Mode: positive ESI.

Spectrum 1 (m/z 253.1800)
139.0754 | 100 <C8H11O2+>
235.1694 | 45 <C15H23O2+ (loss of H2O)>
175.1483 | 45 <C13H19+ (loss of C2H6O3)>
93.0700 | 40 <C7H9+>
107.0856 | 37 <C8H11+>
189.1639 | 36 <C14H21+ (loss of CH2O2 + H2O)>
135.1169 | 32 <C10H15+>
207.1746 | 26 <C14H23O+ (loss of CH2O2)>
119.0856 | 24 <C9H11+>
98.9842 | 23
133.1012 | 21 <C10H13+>
81.0701 | 19 <C6H9+>
177.1275 | 19 <C12H17O+ (loss of C3H8O2)>
193.1588 | 19 <C13H21O+ (loss of C2H4O2)>
149.1326 | 18 <C11H17+>
217.1590 | 18 <C15H21O+ (loss of 2 H2O)>
195.1380 | 17 <C12H19O2+ (loss of C3H6O)>
121.1012 | 16 <C9H13+>
147.1169 | 16 <C11H15+>
105.0700 | 15 <C8H9+>
95.0856 | 12 <C7H11+>
179.1068 | 11 <C11H15O2+ (loss of C4H10O)>
121.0649 | 10 <C8H9O+>
159.1170 | 9 <C12H15+ (loss of C3H10O3)>
199.1482 | 8 <C15H19+ (loss of 3 H2O)>
123.1169 | 8 <C9H15+>
173.1327 | 8 <C13H17+ (loss of C2H8O3)>
97.0649 | 7 <C6H9O+>
Interpretation: Likely formula C15H24O3 ([M+H]+, ion C15H25O3+). Confidence 0.90. RT 9.3 min.

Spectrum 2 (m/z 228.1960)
95.0857 | 100 <C7H11+>
175.1484 | 81 <C13H19+ (loss of 2 H2O + NH3)>
109.1013 | 63 <C8H13+>
81.0701 | 41 <C6H9+>
83.0857 | 39 <C6H11+>
193.1589 | 34 <C13H21O+ (loss of H2O + NH3)>
97.1013 | 27 <C7H13+>
133.1013 | 24 <C10H13+ (loss of C3H13NO2)>
119.0856 | 17 <C9H11+>
228.1968 | 15 <precursor>
147.1170 | 14 <C11H15+ (loss of C2H11NO2)>
93.0701 | 13 <C7H9+>
151.1483 | 12 <C11H19+ (loss of C2H7NO2)>
97.0649 | 11 <C6H9O+>
111.0805 | 10 <C7H11O+>
137.0962 | 10
211.1697 | 10 <C13H23O2+ (loss of NH3)>
149.1327 | 9 <C11H17+ (loss of C2H9NO2)>
135.1169 | 7 <C10H15+ (loss of C3H11NO2)>
123.1169 | 7 <C9H15+>
105.0701 | 7 <C8H9+>
107.0857 | 6 <C8H11+>
173.0831 | 6
121.1013 | 6 <C9H13+>
85.0650 | 6 <C5H9O+>
91.0545 | 6 <C7H7+>
123.0805 | 6 <C8H11O+>
164.0779 | 5
Interpretation: The ion is C13H26NO2+. Class: Fatty Acyls. Confidence 1.00. RT 9.3 min.

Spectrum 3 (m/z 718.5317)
117.0912 | 100 <C6H13O2+>
103.0755 | 44 <C5H11O2+>
175.1331 | 40 <C9H19O3+>
115.0756 | 25 <C6H11O2+>
161.1178 | 22 <C8H17O3+>
447.3474 | 17
101.0599 | 13 <C5H9O2+>
219.1597 | 10 <C11H23O4+>
233.1756 | 9 <C12H25O4+>
87.0442 | 8 <C4H7O2+>
99.0805 | 7 <C6H11O+>
101.0963 | 5 <C6H13O+>
89.0599 | 5 <C4H9O2+>
117.0549 | 5 <C5H9O3+>
133.0866 | 4
97.0649 | 3
577.5178 | 3
131.0704 | 3
277.2001 | 2
448.3547 | 2
Interpretation: Likely formula C35H72O13 ([M+NH4]+, ion C35H76NO13+). Confidence 0.90. RT 9.5 min.
Candidates for C35H72O13 [M+NH4]+, with the chance of each: CC(O)COC(C)COC(C)COC(C)COC(C)COC(C)COC(C)COC(C)COC(C)COC(C)COC(C)COCCO (in silico), p=13%; CC(CO)OCC(C)OCC(C)OCC(C)OCC(C)OCC(C)OCC(C)OCC(C)OCC(C)OCC(C)OCC(C)OCCO (in silico), p=5%; not listed, p=82%

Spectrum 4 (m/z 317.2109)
317.2108 | 100 <precursor>
109.1014 | 78 <C8H13+>
137.0963 | 57 <C9H13O+>
119.0857 | 44 <C9H11+>
107.0857 | 42 <C8H11+>
299.2000 | 35 <C20H27O2+ (loss of H2O)>
93.0701 | 30 <C7H9+>
189.1275 | 30 <C13H17O+>
151.0755 | 29 <C9H11O2+>
95.0856 | 28 <C7H11+>
131.0855 | 28 <C10H11+>
121.1014 | 27 <C9H13+>
91.0544 | 27 <C7H7+>
95.0492 | 25 <C6H7O+>
161.0964 | 22 <C11H13O+>
81.0703 | 22 <C6H9+>
243.1371 | 20
147.1170 | 20 <C11H15+>
105.0702 | 19 <C8H9+>
133.1016 | 19 <C10H13+>
109.0651 | 17 <C7H9O+>
149.0964 | 17 <C10H13O+>
145.1015 | 15 <C11H13+>
207.1382 | 15 <C13H19O2+>
117.0701 | 14 <C9H9+>
135.0808 | 14 <C9H11O+>
123.0807 | 14 <C8H11O+>
143.0856 | 14 <C11H11+>
Interpretation: Likely formula C20H28O3 ([M+H]+, ion C20H29O3+). Confidence 0.78. RT 9.5 min.
Candidates for C20H28O3 [M+H]+, with the chance of each: hydroxyretinoate, CC(C=CC1=C(C)C(O)CCC1(C)C)=CC=CC(C)=CC(=O)O, p=15%; CC(C=CC1=C(C)C(=O)C(O)CC1(C)C)=CC=CC(C)=CCO, p=7%; CC(C=CC=C(C)C=CC(=O)C1(C)CC(O)CC1(C)C)=CC=O, p=5%; CC(C=CC=C(C)C=CC12OC1(C)CC(O)CC2(C)C)=CC=O (in silico), p=3%; not listed, p=70%

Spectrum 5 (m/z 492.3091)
184.0736 | 100 <C5H15NO4P+>
104.1071 | 81 <C5H14NO+>
492.3151 | 24
86.0966 | 17 <C5H12N+>
125.0001 | 8 <C2H6O4P+>
474.2985 | 7 <C24H45NO6P+ (loss of H2O)>
91.0545 | 2
447.3469 | 2
97.0650 | 2
119.0859 | 2
93.0701 | 2
117.0909 | 2
Interpretation: LPC 16:2, C24H46NO7P, [M+H]+; lysophosphatidylcholine by its class-specific fragments. RT 9.5 min.

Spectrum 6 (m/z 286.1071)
268.0970 | 100 <C16H14NO3+ (loss of H2O)>
245.1515 | 22
286.1073 | 19 <precursor>
268.2634 | 6
223.1700 | 3
240.1015 | 3
Interpretation: Likely formula C16H15NO4 ([M+H]+, ion C16H16NO4+). Confidence 0.95. RT 9.6 min.
Candidates for C16H15NO4 [M+H]+, with the chance of each: Coumarin 343, O=C(O)c1cc2cc3c4c(c2oc1=O)CCCN4CCC3, p=49%; not listed, p=51%

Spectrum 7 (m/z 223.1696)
163.1483 | 100 <C12H19+ (loss of C2H4O2)>
205.1589 | 54 <C14H21O+ (loss of H2O)>
147.1169 | 43 <C11H15+ (loss of C3H8O2)>
107.0856 | 40 <C8H11+>
187.1483 | 26 <C14H19+ (loss of 2 H2O)>
145.1013 | 17 <C11H13+ (loss of C3H10O2)>
121.1012 | 17 <C9H13+>
161.1327 | 16 <C12H17+ (loss of C2H6O2)>
93.0700 | 13 <C7H9+>
97.0649 | 10 <C6H9O+>
135.1168 | 10 <C10H15+ (loss of C4H8O2)>
81.0701 | 9 <C6H9+>
95.0856 | 8 <C7H11+>
119.0856 | 8 <C9H11+>
223.1697 | 7 <precursor>
105.0700 | 6 <C8H9+>
149.0235 | 6
149.0962 | 5 <C10H13O+ (loss of C4H10O)>
99.0805 | 4 <C6H11O+>
181.1587 | 3
163.1122 | 3
109.1012 | 3
133.1012 | 3
123.1169 | 2
79.0545 | 2
131.0855 | 2
Interpretation: The ion is C14H23O2+. Confidence 1.00. RT 9.6 min.

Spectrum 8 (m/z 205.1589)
147.1169 | 100 <C11H15+ (loss of C3H6O)>
163.1483 | 62 <C12H19+ (loss of C2H2O)>
205.1589 | 59 <precursor>
145.1013 | 51 <C11H13+ (loss of C3H8O)>
187.1483 | 39 <C14H19+ (loss of H2O)>
113.9638 | 37
107.0856 | 33 <C8H11+ (loss of C6H10O)>
161.1327 | 30 <C12H17+ (loss of C2H4O)>
119.0857 | 28 <C9H11+ (loss of C5H10O)>
131.9744 | 23
105.0700 | 20 <C8H9+>
97.0649 | 19 <C6H9O+>
121.1013 | 15 <C9H13+ (loss of C5H8O)>
159.1170 | 12 <C12H15+ (loss of C2H6O)>
163.1120 | 11 <C11H15O+ (loss of C3H6)>
93.0700 | 11 <C7H9+>
149.0963 | 10 <C10H13O+ (loss of C4H8)>
135.1169 | 10 <C10H15+ (loss of C4H6O)>
133.1013 | 9 <C10H13+ (loss of C4H8O)>
95.0856 | 9 <C7H11+>
131.0857 | 9 <C10H11+ (loss of C4H10O)>
149.0236 | 6
109.1015 | 6 <C8H13+ (loss of C6H8O)>
81.0701 | 6 <C6H9+>
91.0543 | 5 <C7H7+>
187.1124 | 5
154.9904 | 5
135.0808 | 5 <C9H11O+ (loss of C5H10)>
Interpretation: The ion is C14H21O+. Confidence 1.00. RT 9.6 min.

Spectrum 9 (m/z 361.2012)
361.1998 | 100 <precursor>
153.0549 | 15 <C8H9O3+>
151.0757 | 10 <C9H11O2+>
137.0963 | 9 <C9H13O+>
181.0863 | 8 <C10H13O3+>
127.0392 | 7 <C6H7O3+>
207.1384 | 6 <C13H19O2+>
123.0808 | 5 <C8H11O+>
343.1890 | 5
133.1011 | 4 <C10H13+>
119.0854 | 4 <C9H11+>
259.1324 | 4 <C16H19O3+>
159.1170 | 4 <C12H15+>
109.0646 | 3 <C7H9O+>
245.1171 | 3 <C15H17O3+>
283.1686 | 3 <C19H23O2+ (loss of C2H6O3)>
305.1381 | 3 <C17H21O5+ (loss of C4H8)>
227.1070 | 3 <C15H15O2+>
269.1532 | 3 <C18H21O2+ (loss of C3H8O3)>
105.0698 | 3 <C8H9+>
121.1017 | 3 <C9H13+>
189.1274 | 3 <C13H17O+>
95.0856 | 3 <C7H11+>
343.2247 | 2
107.0855 | 2 <C8H11+>
109.1011 | 2 <C8H13+>
287.1278 | 2 <C17H19O4+ (loss of C4H10O)>
81.0700 | 2 <C6H9+>
Interpretation: The ion is C21H29O5+. Confidence 1.00. RT 9.6 min.

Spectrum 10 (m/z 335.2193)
335.2193 | 100 <precursor>
317.2089 | 32 <C18H30NaO3+ (loss of H2O)>
247.2034 | 30 <C15H28NaO+ (loss of C3H4O3)>
273.2190 | 8 <C17H30NaO+ (loss of CH2O3)>
289.2141 | 4 <C17H30NaO2+ (loss of CH2O2)>
111.0054 | 3 <C3H4NaO3+>
123.0805 | 2 <C8H11O+>
179.1066 | 1 <C11H15O2+>
109.1011 | 1 <C8H13+>
159.1170 | 1 <C12H15+>
121.1014 | 1
95.0855 | 1
119.0856 | 1
107.0858 | 1
147.1170 | 1
133.1012 | 1
Interpretation: Likely formula C18H32O4 ([M+Na]+, ion C18H32NaO4+). Confidence 0.97. RT 9.6 min.

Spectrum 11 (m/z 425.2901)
109.1013 | 100 <C8H13+>
155.0704 | 32 <C8H11O3+>
95.0492 | 30 <C6H7O+>
193.1591 | 13 <C13H21O+>
121.1013 | 12 <C9H13+>
159.1172 | 11 <C12H15+>
93.0700 | 11 <C7H9+>
109.0650 | 11 <C7H9O+>
81.0700 | 10 <C6H9+>
95.0856 | 10 <C7H11+>
137.0599 | 9 <C8H9O2+>
83.0493 | 8 <C5H7O+>
107.0855 | 8 <C8H11+>
123.1173 | 8 <C9H15+>
151.1119 | 8 <C10H15O+>
135.1168 | 7 <C10H15+>
298.1446 | 7
145.1016 | 6 <C11H13+>
119.0857 | 6 <C9H11+>
97.0648 | 6 <C6H9O+>
177.1641 | 6 <C13H21+>
177.1272 | 6 <C12H17O+>
133.1014 | 6 <C10H13+>
135.0806 | 5 <C9H11O+>
111.0806 | 5 <C7H11O+>
105.0701 | 5 <C8H9+>
205.1227 | 5 <C13H17O2+>
195.1380 | 5 <C12H19O2+>
Interpretation: The ion is C24H41O6+. Confidence 1.00. RT 9.6 min.

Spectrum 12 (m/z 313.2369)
109.1013 | 100 <C8H13+>
123.1169 | 33 <C9H15+>
95.0857 | 33 <C7H11+>
231.2112 | 23 <C17H27+ (loss of CH6O4)>
149.1328 | 22 <C11H17+>
83.0857 | 22 <C6H11+>
151.1483 | 19 <C11H19+>
135.1169 | 18 <C10H15+>
143.1068 | 18 <C8H15O2+>
115.0756 | 18 <C6H11O2+>
107.0857 | 15 <C8H11+>
137.1326 | 15 <C10H17+>
121.1013 | 13 <C9H13+>
81.0701 | 12 <C6H9+>
191.1798 | 12 <C14H23+>
125.0963 | 12 <C8H13O+>
127.1119 | 12 <C8H15O+>
295.2268 | 12 <C18H31O3+ (loss of H2O)>
171.1022 | 12 <C9H15O3+>
111.1170 | 11 <C8H15+>
97.0650 | 10 <C6H9O+>
249.2214 | 9 <C17H29O+ (loss of CH2O2 + H2O)>
111.0442 | 8 <C6H7O2+>
97.1013 | 8 <C7H13+>
267.2320 | 7 <C17H31O2+ (loss of CH2O2)>
207.2110 | 7 <C15H27+>
85.0649 | 6 <C5H9O+>
119.0858 | 5 <C9H11+>
Interpretation: The ion is C18H33O4+. Confidence 1.00. RT 9.7 min.

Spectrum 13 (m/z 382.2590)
176.1074 | 100 <C11H14NO+>
173.1540 | 49 <C10H21O2+>
332.2224 | 41 <C20H30NO3+ (loss of CH6O2)>
148.0757 | 38 <C9H10NO+>
350.2340 | 36 <C20H32NO4+ (loss of CH4O)>
121.1014 | 35 <C9H13+>
111.0442 | 34 <C6H7O2+>
115.1119 | 32 <C7H15O+>
153.0911 | 29 <C9H13O2+>
95.0856 | 28 <C7H11+>
139.1118 | 26 <C9H15O+>
134.0601 | 24 <C8H8NO+>
111.0807 | 13 <C7H11O+>
97.0650 | 11 <C6H9O+>
93.0695 | 10 <C7H9+>
117.0911 | 10 <C6H13O2+>
148.1118 | 9 <C10H14N+>
109.1013 | 9 <C8H13+>
151.1124 | 9 <C10H15O+>
145.0426 | 8
137.0961 | 8 <C9H13O+>
81.0703 | 8 <C6H9+>
107.0859 | 8 <C8H11+>
346.2081 | 8
341.1744 | 7
129.0478 | 7
167.1067 | 7 <C10H15O2+>
187.1674 | 7
Interpretation: The ion is C21H36NO5+. Confidence 0.99. RT 9.7 min.

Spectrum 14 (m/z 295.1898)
221.1177 | 100 <C13H17O3+ (loss of C4H10O)>
193.1226 | 88 <C12H17O2+>
267.1950 | 64 <C16H27O3+ (loss of CO)>
239.1281 | 54 <C13H19O4+ (loss of C4H8)>
179.1068 | 51 <C11H15O2+>
165.0549 | 49 <C9H9O3+>
295.1903 | 48 <precursor>
109.1013 | 48 <C8H13+>
175.1118 | 47 <C12H15O+>
133.1014 | 47 <C10H13+>
83.0858 | 47 <C6H11+>
85.0286 | 46 <C4H5O2+>
137.0595 | 42 <C8H9O2+>
101.0233 | 41 <C4H5O3+>
121.1013 | 40 <C9H13+>
107.0858 | 38 <C8H11+>
123.0802 | 37 <C8H11O+>
263.1643 | 34 <C16H23O3+ (loss of CH4O)>
95.0858 | 32 <C7H11+>
119.0856 | 28 <C9H11+>
277.1802 | 26 <C17H25O3+ (loss of H2O)>
183.0653 | 26 <C9H11O4+>
137.0964 | 25 <C9H13O+>
81.0702 | 23 <C6H9+>
97.0650 | 23 <C6H9O+>
145.1015 | 22 <C11H13+>
249.1849 | 22 <C16H25O2+ (loss of CH2O2)>
147.1173 | 22 <C11H15+>
Interpretation: The ion is C17H27O4+. Confidence 0.99. RT 9.7 min.

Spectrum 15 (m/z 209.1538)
153.0912 | 100 <C9H13O2+ (loss of C4H8)>
107.0856 | 92 <C8H11+>
209.1538 | 86 <precursor>
109.1013 | 78 <C8H13+>
163.1483 | 71 <C12H19+ (loss of CH2O2)>
123.1169 | 66 <C9H15+ (loss of C4H6O2)>
121.1013 | 44 <C9H13+ (loss of C4H8O2)>
149.1327 | 36 <C11H17+ (loss of C2H4O2)>
167.1069 | 32 <C10H15O2+ (loss of C3H6)>
93.0700 | 27 <C7H9+>
125.0963 | 26 <C8H13O+ (loss of C5H8O)>
139.1118 | 24 <C9H15O+ (loss of C4H6O)>
95.0856 | 21 <C7H11+>
81.0701 | 20 <C6H9+>
191.1431 | 18 <C13H19O+ (loss of H2O)>
165.1640 | 14 <C12H21+ (loss of CO2)>
135.1167 | 14 <C10H15+ (loss of C3H6O2)>
139.0756 | 14 <C8H11O2+ (loss of C5H10)>
135.0804 | 13 <C9H11O+ (loss of C4H10O)>
181.1593 | 11 <C12H21O+ (loss of CO)>
117.9595 | 9
173.1330 | 9 <C13H17+ (loss of 2 H2O)>
83.0858 | 8 <C6H11+>
84.9600 | 8
79.0544 | 7 <C6H7+>
135.9703 | 6
125.0598 | 6 <C7H9O2+ (loss of C6H12)>
149.0962 | 6 <C10H13O+ (loss of C3H8O)>
Interpretation: The ion is C13H21O2+. Confidence 1.00. RT 9.8 min.

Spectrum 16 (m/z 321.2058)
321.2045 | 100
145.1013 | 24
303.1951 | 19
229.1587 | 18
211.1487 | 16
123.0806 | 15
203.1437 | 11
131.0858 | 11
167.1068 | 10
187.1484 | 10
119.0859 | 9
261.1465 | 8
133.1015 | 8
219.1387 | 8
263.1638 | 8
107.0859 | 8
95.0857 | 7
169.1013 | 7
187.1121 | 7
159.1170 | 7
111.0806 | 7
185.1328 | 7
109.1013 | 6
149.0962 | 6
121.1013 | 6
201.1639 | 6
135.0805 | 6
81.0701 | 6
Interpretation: No confident match or formula. RT 9.8 min.

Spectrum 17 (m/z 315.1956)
315.1949 | 100 <precursor>
167.1070 | 44 <C10H15O2+>
121.1013 | 41 <C9H13+>
233.1532 | 30 <C15H21O2+ (loss of C5H6O)>
161.0962 | 21 <C11H13O+>
149.0961 | 20 <C10H13O+>
95.0857 | 20 <C7H11+>
147.0802 | 20 <C10H11O+>
297.1841 | 19 <C20H25O2+ (loss of H2O)>
107.0856 | 19 <C8H11+>
95.0492 | 17 <C6H7O+>
109.1013 | 17 <C8H13+>
93.0699 | 17 <C7H9+>
145.1014 | 17 <C11H13+>
81.0701 | 16 <C6H9+>
119.0856 | 16 <C9H11+>
175.0760 | 15 <C11H11O2+>
133.1011 | 15 <C10H13+>
269.1899 | 14 <C19H25O+ (loss of CH2O2)>
157.1014 | 14 <C12H13+>
91.0543 | 14 <C7H7+>
123.0803 | 14 <C8H11O+>
135.1169 | 13 <C10H15+>
79.0545 | 12 <C6H7+>
171.1176 | 12 <C13H15+>
131.0854 | 12 <C10H11+>
105.0700 | 12 <C8H9+>
85.0650 | 11 <C5H9O+>
Interpretation: The ion is C20H27O3+. Confidence 1.00. RT 9.8 min.

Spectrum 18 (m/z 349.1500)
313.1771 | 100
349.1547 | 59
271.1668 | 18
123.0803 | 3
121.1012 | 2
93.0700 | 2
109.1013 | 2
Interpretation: Unassigned. RT 9.8 min.

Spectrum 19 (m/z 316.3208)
316.3210 | 100 <precursor>
106.0864 | 27
169.1047 | 13
88.0758 | 10
215.1104 | 10
232.1367 | 4
85.1014 | 3 <C6H13+>
116.0707 | 3
186.1316 | 3
95.0857 | 3 <C7H11+>
270.1913 | 3
109.1011 | 3 <C8H13+>
175.0970 | 1
121.1013 | 1 <C9H13+>
133.1014 | 1
145.1007 | 1
147.0804 | 1
275.1631 | 1
81.0700 | 1
270.2511 | 1
148.0843 | 1
203.1794 | 1
83.0859 | 1
109.0645 | 1
93.0696 | 1
107.0854 | 1
157.1042 | 1
298.3083 | 1
Interpretation: The ion is C19H42NO2+. Confidence 1.00. RT 9.8 min.

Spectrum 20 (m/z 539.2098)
539.2098 | 100 <precursor>
281.0994 | 33 <C12H18NaO6+>
367.1369 | 20 <C16H24NaO8+>
195.0630 | 19 <C8H12NaO4+>
453.1741 | 11 <C20H30NaO10+ (loss of C4H6O2)>
115.0756 | 2 <C6H11O2+>
89.0599 | 2 <C4H9O2+>
103.0753 | 2 <C5H11O2+>
117.0907 | 1
133.0858 | 1
Interpretation: The ion is C24H36NaO12+. Confidence 1.00. RT 9.8 min.

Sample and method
Species: Pseudo-nitzschia delicatissima
Mass spectrometer: Q-Exactive
Study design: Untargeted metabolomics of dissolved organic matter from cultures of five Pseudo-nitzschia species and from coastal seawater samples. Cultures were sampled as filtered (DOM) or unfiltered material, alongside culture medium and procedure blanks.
Extract: filtered (DOM)
Material: culture dissolved organic matter
Study: Pseudonitzschia Metabolomes
